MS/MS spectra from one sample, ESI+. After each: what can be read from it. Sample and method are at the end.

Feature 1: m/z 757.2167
191.0853 2
209.1414 3
247.1406 2
269.0878 2
287.0535 100 C15H11O6+
287.2469 2
288.0584 18
296.2140 2
412.1388 3
439.7218 2
440.2250 4
454.8407 3
467.6782 2
492.1808 3
499.7249 3
501.0279 3
509.1821 2
545.9167 3
567.0519 3
588.6795 3
588.8140 3
611.1661 4
615.2726 3
638.8522 3
682.2480 3
687.2570 3
754.3588 3
757.2174 11 C33H41O20+ precursor
Interpretation: Ion formula C33H41O20+; adduct and structure open. Likely class: Flavonoids. RT 182 s.

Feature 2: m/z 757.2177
217.0810 4
287.0547 100 C15H11O6+
288.0609 16
311.1294 5
325.1205 4 C23H17O2+
328.0363 4
354.1834 5
369.1383 4
400.0730 4
403.1261 4
479.1193 4 C22H23O12+
479.2149 3
499.0705 4 C20H19O15+
508.7928 3
516.1285 4
550.1923 4
556.0358 4
586.7401 5
590.1125 3
606.7045 4
611.1440 6 C23H31O19+
621.8208 4
650.8920 4
677.6915 4
706.2883 5
742.1689 4
751.3419 3
757.2130 15 C33H41O20+ precursor
Interpretation: Ion formula C33H41O20+; adduct and structure open. RT 174 s.

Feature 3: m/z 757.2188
85.0278 7 C4H5O2+
147.0666 5
168.0693 5
207.0937 5
244.1355 6
245.0730 7
287.0543 100 C15H11O6+
287.1138 5
288.0590 18
293.1300 7 C23H17+
393.1760 5 C17H29O10+
404.2518 6
414.4150 6
441.1765 6 C21H29O10+
469.1390 5 C14H29O17+
488.8663 5
493.9328 6
497.0260 5
510.2542 5
519.7646 5
534.2878 8
535.5463 6
565.7861 6
652.1602 6
696.9628 5
698.3611 5
755.4022 6
757.2165 18 C33H41O20+ precursor
Interpretation: Ion formula C33H41O20+; adduct and structure open. Likely class: Flavonoids. RT 173 s.

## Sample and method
Species: Homo sapiens
Acquired on: maXis
Study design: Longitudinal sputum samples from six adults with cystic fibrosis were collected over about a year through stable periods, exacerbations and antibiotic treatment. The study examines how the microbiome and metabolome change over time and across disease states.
Sample: clinical group: cystic fibrosis; material: sputum; method: Bruker maXis Impact II, C18 reversed-phase LC-MS/MS; extract: ethyl acetate and methanol
Data set: Longitudinal CF Sputum Samples
MassIVE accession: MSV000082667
